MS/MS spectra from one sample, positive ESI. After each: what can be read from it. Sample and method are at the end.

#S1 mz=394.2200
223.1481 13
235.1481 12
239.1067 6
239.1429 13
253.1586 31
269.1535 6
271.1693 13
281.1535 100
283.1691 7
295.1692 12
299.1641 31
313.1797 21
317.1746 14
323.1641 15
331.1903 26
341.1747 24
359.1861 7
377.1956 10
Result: Not annotated. tR 2074 s.

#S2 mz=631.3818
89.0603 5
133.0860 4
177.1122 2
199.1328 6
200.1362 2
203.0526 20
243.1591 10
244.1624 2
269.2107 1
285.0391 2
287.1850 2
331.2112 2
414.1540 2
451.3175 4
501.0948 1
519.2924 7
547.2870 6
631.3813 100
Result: Likely formula C34H56O9 ([M+Na]+, ion C34H56NaO9+). Class: Steroids and steroid derivatives. Estimated probability 0.99. tR 2078 s.
Assigned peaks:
  199.1328 C11H19O3+
  203.0526 C6H12NaO6+
  243.1591 C13H23O4+
  519.2924 C27H44NaO8+
  631.3813 precursor

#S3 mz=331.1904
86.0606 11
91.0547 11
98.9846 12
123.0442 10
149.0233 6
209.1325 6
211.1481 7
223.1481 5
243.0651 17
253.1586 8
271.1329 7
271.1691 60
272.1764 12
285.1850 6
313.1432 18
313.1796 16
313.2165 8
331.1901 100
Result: The ion is C20H27O4+. Estimated probability 0.99. tR 2083 s.
Assigned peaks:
  91.0547 C7H7+
  123.0442 C7H7O2+
  149.0233 C8H5O3+
  209.1325 C16H17+
  211.1481 C16H19+
  223.1481 C17H19+
  253.1586 C18H21O+
  271.1329 C17H19O3+
  271.1691 C18H23O2+
  285.1850 C19H25O2+
  313.1796 C20H25O3+
  331.1901 precursor

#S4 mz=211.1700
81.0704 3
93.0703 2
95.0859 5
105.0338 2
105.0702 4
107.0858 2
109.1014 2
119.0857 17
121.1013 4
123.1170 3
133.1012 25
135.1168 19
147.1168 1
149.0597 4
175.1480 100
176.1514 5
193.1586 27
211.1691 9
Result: Likely formula C13H22O2 ([M+H]+, ion C13H23O2+). Estimated probability 0.90. tR 2084 s.
Assigned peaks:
  95.0859 C7H11+
  121.1013 C9H13+
  133.1012 C10H13+
  135.1168 C10H15+
  175.1480 C13H19+
  193.1586 C13H21O+
  211.1691 precursor

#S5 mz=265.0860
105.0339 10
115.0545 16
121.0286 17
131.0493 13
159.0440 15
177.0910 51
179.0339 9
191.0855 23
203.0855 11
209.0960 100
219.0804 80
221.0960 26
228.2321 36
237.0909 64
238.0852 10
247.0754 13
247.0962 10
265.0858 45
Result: The ion is C17H13O3+. Estimated probability 1.00. tR 2090 s.
Assigned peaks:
  105.0339 C7H5O+
  115.0545 C9H7+
  121.0286 C7H5O2+
  131.0493 C9H7O+
  159.0440 C10H7O2+
  191.0855 C15H11+
  203.0855 C16H11+
  209.0960 C15H13O+
  219.0804 C16H11O+
  221.0960 C16H13O+
  237.0909 C16H13O2+
  247.0754 C17H11O2+
  265.0858 precursor

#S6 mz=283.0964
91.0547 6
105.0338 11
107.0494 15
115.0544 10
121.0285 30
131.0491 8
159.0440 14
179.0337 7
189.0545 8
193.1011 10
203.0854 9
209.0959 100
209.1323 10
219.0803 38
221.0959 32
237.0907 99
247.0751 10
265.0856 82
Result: Likely formula C17H14O4 ([M+H]+, ion C17H15O4+). Estimated probability 0.96. tR 2094 s.
Assigned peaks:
  91.0547 C7H7+
  105.0338 C7H5O+
  107.0494 C7H7O+
  115.0544 C9H7+
  121.0285 C7H5O2+
  131.0491 C9H7O+
  159.0440 C10H7O2+
  179.0337 C9H7O4+
  189.0545 C11H9O3+
  193.1011 C15H13+
  203.0854 C16H11+
  209.0959 C15H13O+
  219.0803 C16H11O+
  221.0959 C16H13O+
  237.0907 C16H13O2+
  247.0751 C17H11O2+
Candidates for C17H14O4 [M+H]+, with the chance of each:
  9-hydroxymicroperfuranone, O=C1OC(O)C(Cc2ccccc2)=C1c1ccc(O)cc1, p=0.09
  O=C1OC(c2ccc(O)cc2)C(O)=C1Cc1ccccc1, p=0.04
  none of these, p=0.87

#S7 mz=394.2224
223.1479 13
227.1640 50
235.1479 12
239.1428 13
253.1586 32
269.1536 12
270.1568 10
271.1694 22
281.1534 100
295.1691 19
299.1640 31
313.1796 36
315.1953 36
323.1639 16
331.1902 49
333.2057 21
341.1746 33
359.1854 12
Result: Likely formula C21H28O6 ([M+NH4]+, ion C21H32NO6+). Estimated probability 0.96. tR 2097 s.
Assigned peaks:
  227.1640 C13H23O3+
  235.1479 C18H19+
  253.1586 C18H21O+
  269.1536 C18H21O2+
  271.1694 C18H23O2+
  281.1534 C19H21O2+
  295.1691 C20H23O2+
  299.1640 C19H23O3+
  313.1796 C20H25O3+
  315.1953 C20H27O3+
  323.1639 C21H23O3+
  331.1902 C20H27O4+
  341.1746 C21H25O4+
  359.1854 C21H27O5+

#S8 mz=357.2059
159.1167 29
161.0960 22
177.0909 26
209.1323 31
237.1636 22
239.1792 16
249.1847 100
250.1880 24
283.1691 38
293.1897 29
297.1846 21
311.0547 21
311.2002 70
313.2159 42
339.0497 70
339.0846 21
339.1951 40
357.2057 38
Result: The ion is C22H29O4+. Estimated probability 0.99. tR 2100 s.
Assigned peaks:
  159.1167 C12H15+
  161.0960 C11H13O+
  177.0909 C11H13O2+
  209.1323 C16H17+
  237.1636 C18H21+
  239.1792 C18H23+
  249.1847 C16H25O2+
  283.1691 C19H23O2+
  293.1897 C21H25O+
  313.2159 C21H29O2+
  339.1951 C22H27O3+
  357.2057 precursor

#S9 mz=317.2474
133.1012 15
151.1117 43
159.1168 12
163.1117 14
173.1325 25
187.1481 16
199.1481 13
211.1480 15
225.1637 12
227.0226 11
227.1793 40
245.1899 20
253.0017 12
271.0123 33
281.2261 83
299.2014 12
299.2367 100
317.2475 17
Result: The ion is C21H33O2+. Estimated probability 1.00. tR 2101 s.
Assigned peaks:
  133.1012 C10H13+
  151.1117 C10H15O+
  159.1168 C12H15+
  163.1117 C11H15O+
  173.1325 C13H17+
  187.1481 C14H19+
  199.1481 C15H19+
  227.1793 C17H23+
  245.1899 C17H25O+
  281.2261 C21H29+
  299.2367 C21H31O+
  317.2475 precursor
Candidates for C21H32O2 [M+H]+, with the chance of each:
  CC(=O)C1CCC2C3CCC4(C)CC(=O)CCC4C3CCC12C, p=0.04
  C=CC12CCC(C)(O)CC1=CCC1C2CCC2(C)C(O)CCC12, p=0.03
  pregnenolone, CC(=O)C1CCC2C3CC=C4CC(O)CCC4(C)C3CCC12C, p=0.03
  none of these, p=0.90

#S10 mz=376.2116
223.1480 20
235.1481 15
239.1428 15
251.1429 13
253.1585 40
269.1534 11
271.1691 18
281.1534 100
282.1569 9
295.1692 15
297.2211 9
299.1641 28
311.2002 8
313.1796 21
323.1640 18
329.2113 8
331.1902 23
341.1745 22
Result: The ion is C21H30NO5+. Estimated probability 0.99. tR 2103 s.
Assigned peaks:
  223.1480 C17H19+
  235.1481 C18H19+
  239.1428 C17H19O+
  251.1429 C18H19O+
  253.1585 C18H21O+
  269.1534 C18H21O2+
  271.1691 C18H23O2+
  281.1534 C19H21O2+
  295.1692 C20H23O2+
  299.1641 C19H23O3+
  313.1796 C20H25O3+
  323.1640 C21H23O3+
  331.1902 C20H27O4+
  341.1745 C21H25O4+

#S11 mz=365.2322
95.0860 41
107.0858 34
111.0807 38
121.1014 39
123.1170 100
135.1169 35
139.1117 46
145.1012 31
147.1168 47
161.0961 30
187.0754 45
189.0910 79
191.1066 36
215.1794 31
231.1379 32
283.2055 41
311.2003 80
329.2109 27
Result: The ion is C21H33O5+. Estimated probability 0.99. tR 2105 s.
Assigned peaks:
  95.0860 C7H11+
  107.0858 C8H11+
  111.0807 C7H11O+
  121.1014 C9H13+
  123.1170 C9H15+
  135.1169 C10H15+
  139.1117 C9H15O+
  145.1012 C11H13+
  147.1168 C11H15+
  161.0961 C11H13O+
  187.0754 C12H11O2+
  189.0910 C12H13O2+
  191.1066 C12H15O2+
  215.1794 C16H23+
  231.1379 C15H19O2+
  283.2055 C20H27O+
  311.2003 C21H27O2+
  329.2109 C21H29O3+

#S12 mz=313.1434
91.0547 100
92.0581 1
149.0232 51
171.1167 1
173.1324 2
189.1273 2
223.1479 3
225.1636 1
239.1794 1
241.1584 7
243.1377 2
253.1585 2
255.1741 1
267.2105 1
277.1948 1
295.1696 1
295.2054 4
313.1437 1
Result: The ion is C19H21O4+. Class: Benzene and substituted derivatives. Estimated probability 1.00. tR 2108 s.
Assigned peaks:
  91.0547 C7H7+
  149.0232 C8H5O3+
  241.1584 C17H21O+
  313.1437 precursor

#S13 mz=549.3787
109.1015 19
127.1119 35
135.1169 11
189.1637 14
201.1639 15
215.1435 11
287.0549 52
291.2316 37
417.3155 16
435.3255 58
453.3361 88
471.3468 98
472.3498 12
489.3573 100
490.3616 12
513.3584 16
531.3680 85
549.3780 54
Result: The ion is C32H53O7+. Estimated probability 1.00. tR 2114 s.
Assigned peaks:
  109.1015 C8H13+
  127.1119 C8H15O+
  135.1169 C10H15+
  189.1637 C14H21+
  201.1639 C15H21+
  215.1435 C15H19O+
  291.2316 C19H31O2+
  417.3155 C30H41O+
  435.3255 C30H43O2+
  453.3361 C30H45O3+
  471.3468 C30H47O4+
  489.3573 C30H49O5+
  513.3584 C32H49O5+
  531.3680 C32H51O6+
  549.3780 precursor

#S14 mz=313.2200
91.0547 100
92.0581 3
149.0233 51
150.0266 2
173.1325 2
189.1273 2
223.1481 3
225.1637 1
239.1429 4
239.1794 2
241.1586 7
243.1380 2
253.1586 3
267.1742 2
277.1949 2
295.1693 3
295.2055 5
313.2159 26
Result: No confident match or formula. tR 2115 s.

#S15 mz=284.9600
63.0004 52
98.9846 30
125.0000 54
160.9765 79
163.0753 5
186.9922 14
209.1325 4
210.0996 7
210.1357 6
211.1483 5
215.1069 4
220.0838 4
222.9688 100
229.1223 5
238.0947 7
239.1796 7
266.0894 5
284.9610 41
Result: C6H12Cl3O4P, seen as [M+H]+. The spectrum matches Tris(2-chloroethyl) phosphate, O=P(OCCCl)(OCCCl)OCCCl (MSI level 2). Compound class: Organic phosphoric acids and derivatives. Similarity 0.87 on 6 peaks. tR 2116 s.

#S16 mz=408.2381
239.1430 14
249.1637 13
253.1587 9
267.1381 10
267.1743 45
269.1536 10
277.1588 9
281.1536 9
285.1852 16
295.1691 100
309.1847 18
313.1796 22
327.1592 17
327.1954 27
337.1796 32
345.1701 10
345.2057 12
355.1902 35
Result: Likely formula C22H30O6 ([M+NH4]+, ion C22H34NO6+). Estimated probability 0.98. tR 2121 s.
Assigned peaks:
  249.1637 C19H21+
  267.1743 C19H23O+
  277.1588 C20H21O+
  281.1536 C19H21O2+
  285.1852 C19H25O2+
  295.1691 C20H23O2+
  309.1847 C21H25O2+
  313.1796 C20H25O3+
  327.1592 C20H23O4+
  327.1954 C21H27O3+
  337.1796 C22H25O3+
  345.1701 C20H25O5+
  345.2057 C21H29O4+
  355.1902 C22H27O4+

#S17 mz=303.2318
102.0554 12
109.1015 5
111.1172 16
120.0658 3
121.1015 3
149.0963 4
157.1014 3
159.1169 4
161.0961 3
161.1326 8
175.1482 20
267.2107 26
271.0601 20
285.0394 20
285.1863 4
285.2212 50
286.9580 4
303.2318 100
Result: The ion is C20H31O2+. Estimated probability 1.00. tR 2125 s.
Assigned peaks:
  109.1015 C8H13+
  111.1172 C8H15+
  121.1015 C9H13+
  149.0963 C10H13O+
  157.1014 C12H13+
  159.1169 C12H15+
  161.0961 C11H13O+
  161.1326 C12H17+
  175.1482 C13H19+
  267.2107 C20H27+
  285.2212 C20H29O+
  303.2318 precursor
Candidates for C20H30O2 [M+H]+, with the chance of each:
  Mibolerone, CC1CC2=CC(=O)CCC2C2CCC3(C)C(CCC3(C)O)C12, p=0.07
  CC(O)C1CCC2C3CCC4=CC(=O)CC4(C)C3CCC12C, p=0.04
  Norethandrolone, CCC1(O)CCC2C3CCC4=CC(=O)CCC4C3CCC21C, p=0.03
  none of these, p=0.86

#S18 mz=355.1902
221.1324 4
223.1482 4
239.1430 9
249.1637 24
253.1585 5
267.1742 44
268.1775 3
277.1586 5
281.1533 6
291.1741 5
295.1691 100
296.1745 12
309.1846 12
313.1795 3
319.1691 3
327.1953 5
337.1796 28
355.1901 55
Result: The ion is C22H27O4+. Estimated probability 1.00. tR 2132 s.
Assigned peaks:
  239.1430 C17H19O+
  249.1637 C19H21+
  253.1585 C18H21O+
  267.1742 C19H23O+
  277.1586 C20H21O+
  281.1533 C19H21O2+
  291.1741 C21H23O+
  295.1691 C20H23O2+
  309.1846 C21H25O2+
  327.1953 C21H27O3+
  337.1796 C22H25O3+
  355.1901 precursor

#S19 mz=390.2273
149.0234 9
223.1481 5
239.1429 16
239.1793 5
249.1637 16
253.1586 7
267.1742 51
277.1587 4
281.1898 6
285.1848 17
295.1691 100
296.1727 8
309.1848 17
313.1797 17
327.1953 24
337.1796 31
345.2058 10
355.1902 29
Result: The ion is C22H32NO5+. Estimated probability 0.98. tR 2132 s.
Assigned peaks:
  149.0234 C8H5O3+
  223.1481 C17H19+
  239.1429 C17H19O+
  239.1793 C18H23+
  249.1637 C19H21+
  253.1586 C18H21O+
  267.1742 C19H23O+
  277.1587 C20H21O+
  281.1898 C20H25O+
  285.1848 C19H25O2+
  295.1691 C20H23O2+
  309.1848 C21H25O2+
  313.1797 C20H25O3+
  327.1953 C21H27O3+
  337.1796 C22H25O3+
  345.2058 C21H29O4+
  355.1902 C22H27O4+

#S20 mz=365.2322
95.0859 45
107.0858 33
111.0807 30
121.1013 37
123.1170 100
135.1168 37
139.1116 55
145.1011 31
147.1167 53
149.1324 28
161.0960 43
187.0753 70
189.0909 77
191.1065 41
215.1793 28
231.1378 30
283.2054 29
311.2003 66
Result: Likely formula C21H32O5 ([M+H]+, ion C21H33O5+). Estimated probability 0.96. tR 2133 s.
Assigned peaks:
  95.0859 C7H11+
  107.0858 C8H11+
  111.0807 C7H11O+
  121.1013 C9H13+
  123.1170 C9H15+
  135.1168 C10H15+
  139.1116 C9H15O+
  145.1011 C11H13+
  147.1167 C11H15+
  149.1324 C11H17+
  161.0960 C11H13O+
  187.0753 C12H11O2+
  189.0909 C12H13O2+
  191.1065 C12H15O2+
  215.1793 C16H23+
  231.1378 C15H19O2+
  283.2054 C20H27O+
  311.2003 C21H27O2+

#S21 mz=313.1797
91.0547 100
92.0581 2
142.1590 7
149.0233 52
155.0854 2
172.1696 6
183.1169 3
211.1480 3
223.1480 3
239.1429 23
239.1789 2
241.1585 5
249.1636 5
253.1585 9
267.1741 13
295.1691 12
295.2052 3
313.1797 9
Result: The ion is C20H25O3+. Estimated probability 1.00. Possibly an in-source product of S19. tR 2135 s.
Assigned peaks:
  91.0547 C7H7+
  149.0233 C8H5O3+
  239.1429 C17H19O+
  241.1585 C17H21O+
  249.1636 C19H21+
  253.1585 C18H21O+
  267.1741 C19H23O+
  295.1691 C20H23O2+
  313.1797 precursor

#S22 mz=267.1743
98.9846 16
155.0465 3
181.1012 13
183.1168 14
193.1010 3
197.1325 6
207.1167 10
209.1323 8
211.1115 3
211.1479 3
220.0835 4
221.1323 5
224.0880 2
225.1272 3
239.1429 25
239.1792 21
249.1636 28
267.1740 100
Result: The ion is C19H23O+. Estimated probability 0.99. tR 2138 s.
Assigned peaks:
  181.1012 C14H13+
  183.1168 C14H15+
  193.1010 C15H13+
  197.1325 C15H17+
  207.1167 C16H15+
  209.1323 C16H17+
  211.1115 C15H15O+
  211.1479 C16H19+
  221.1323 C17H17+
  225.1272 C16H17O+
  239.1429 C17H19O+
  239.1792 C18H23+
  249.1636 C19H21+
  267.1740 precursor

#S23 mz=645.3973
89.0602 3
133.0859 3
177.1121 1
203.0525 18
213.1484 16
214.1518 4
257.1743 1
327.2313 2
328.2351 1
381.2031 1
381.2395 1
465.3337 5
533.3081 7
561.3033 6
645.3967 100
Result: Likely formula C35H58O9 ([M+Na]+, ion C35H58NaO9+). Estimated probability 0.98. tR 2141 s.
Assigned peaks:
  203.0525 C6H12NaO6+
  213.1484 C12H21O3+
  327.2313 C20H32NaO2+
  465.3337 C29H46NaO3+
  533.3081 C28H46NaO8+
  561.3033 C29H46NaO9+
  645.3967 precursor

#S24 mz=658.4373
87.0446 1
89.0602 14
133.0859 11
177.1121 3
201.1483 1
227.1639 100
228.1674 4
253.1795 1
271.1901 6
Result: Likely formula C31H60O13 ([M+NH4]+, ion C31H64NO13+). Estimated probability 0.98. tR 2143 s.
Assigned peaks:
  89.0602 C4H9O2+
  133.0859 C6H13O3+
  227.1639 C13H23O3+
  271.1901 C15H27O4+
Candidates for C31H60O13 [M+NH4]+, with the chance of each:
  CC(=O)CCCCCCCCC(=O)OCCOCCOCCOCCOCCOCCOCCOCCOCCOCCO (in silico), p=0.13
  C=C(CCCCCCCCC(=O)O)OCCOCCOCCOCCOCCOCCOCCOCCOCCOCCO (in silico), p=0.04
  none of these, p=0.83

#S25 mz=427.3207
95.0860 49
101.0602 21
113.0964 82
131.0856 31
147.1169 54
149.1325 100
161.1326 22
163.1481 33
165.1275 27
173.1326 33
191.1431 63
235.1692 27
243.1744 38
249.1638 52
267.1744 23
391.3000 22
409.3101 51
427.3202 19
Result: The ion is C28H43O3+. Estimated probability 1.00. tR 2148 s.
Assigned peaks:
  95.0860 C7H11+
  101.0602 C5H9O2+
  113.0964 C7H13O+
  131.0856 C10H11+
  147.1169 C11H15+
  149.1325 C11H17+
  161.1326 C12H17+
  163.1481 C12H19+
  165.1275 C11H17O+
  173.1326 C13H17+
  191.1431 C13H19O+
  235.1692 C15H23O2+
  243.1744 C17H23O+
  267.1744 C19H23O+
  391.3000 C28H39O+
  409.3101 C28H41O2+
  427.3202 precursor

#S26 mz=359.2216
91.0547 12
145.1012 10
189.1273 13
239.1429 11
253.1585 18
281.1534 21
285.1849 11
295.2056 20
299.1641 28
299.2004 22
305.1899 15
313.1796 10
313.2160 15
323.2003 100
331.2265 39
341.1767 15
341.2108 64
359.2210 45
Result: The ion is C22H31O4+. Estimated probability 1.00. tR 2148 s.
Assigned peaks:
  91.0547 C7H7+
  145.1012 C11H13+
  189.1273 C13H17O+
  239.1429 C17H19O+
  253.1585 C18H21O+
  281.1534 C19H21O2+
  285.1849 C19H25O2+
  295.2056 C21H27O+
  299.1641 C19H23O3+
  299.2004 C20H27O2+
  305.1899 C22H25O+
  313.1796 C20H25O3+
  313.2160 C21H29O2+
  323.2003 C22H27O2+
  331.2265 C21H31O3+
  341.2108 C22H29O3+
  359.2210 precursor

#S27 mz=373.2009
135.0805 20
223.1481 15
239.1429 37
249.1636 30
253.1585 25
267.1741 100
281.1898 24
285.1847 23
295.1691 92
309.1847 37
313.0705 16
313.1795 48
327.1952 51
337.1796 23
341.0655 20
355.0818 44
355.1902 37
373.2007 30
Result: The ion is C22H29O5+. Estimated probability 1.00. tR 2150 s.
Assigned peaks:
  135.0805 C9H11O+
  223.1481 C17H19+
  239.1429 C17H19O+
  249.1636 C19H21+
  253.1585 C18H21O+
  267.1741 C19H23O+
  281.1898 C20H25O+
  285.1847 C19H25O2+
  295.1691 C20H23O2+
  309.1847 C21H25O2+
  327.1952 C21H27O3+
  337.1796 C22H25O3+
  355.1902 C22H27O4+
  373.2007 precursor

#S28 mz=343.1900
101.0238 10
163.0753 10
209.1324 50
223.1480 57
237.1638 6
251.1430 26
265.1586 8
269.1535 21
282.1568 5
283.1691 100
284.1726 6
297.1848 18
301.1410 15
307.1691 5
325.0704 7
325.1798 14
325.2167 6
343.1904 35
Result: The ion is C21H27O4+. Estimated probability 0.99. tR 2151 s.
Assigned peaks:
  101.0238 C4H5O3+
  163.0753 C10H11O2+
  209.1324 C16H17+
  223.1480 C17H19+
  237.1638 C18H21+
  251.1430 C18H19O+
  265.1586 C19H21O+
  269.1535 C18H21O2+
  283.1691 C19H23O2+
  297.1848 C20H25O2+
  307.1691 C21H23O2+
  325.1798 C21H25O3+
  343.1904 precursor

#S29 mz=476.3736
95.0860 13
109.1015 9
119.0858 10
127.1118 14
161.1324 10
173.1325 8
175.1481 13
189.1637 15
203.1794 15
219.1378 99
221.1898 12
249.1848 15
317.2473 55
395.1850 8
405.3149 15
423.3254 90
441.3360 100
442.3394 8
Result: The ion is C29H50NO4+. Estimated probability 1.00. tR 2152 s.
Assigned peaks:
  95.0860 C7H11+
  109.1015 C8H13+
  119.0858 C9H11+
  127.1118 C8H15O+
  161.1324 C12H17+
  173.1325 C13H17+
  175.1481 C13H19+
  189.1637 C14H21+
  203.1794 C15H23+
  219.1378 C14H19O2+
  221.1898 C15H25O+
  249.1848 C16H25O2+
  317.2473 C21H33O2+
  405.3149 C29H41O+
  423.3254 C29H43O2+
  441.3360 C29H45O3+

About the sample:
Organism or sample type: Aspergillus nidulans
Mass spectrometer: Q Exactive
Preparation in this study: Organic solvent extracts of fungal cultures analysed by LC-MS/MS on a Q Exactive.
Sample metadata: genotype: wild type; strain: FGSC A4; extract: organic solvent extract
Project: Effect of HDAC inhibition on metabolome of Aspergillus nidulans and discovery of many aspercryptins
Tags: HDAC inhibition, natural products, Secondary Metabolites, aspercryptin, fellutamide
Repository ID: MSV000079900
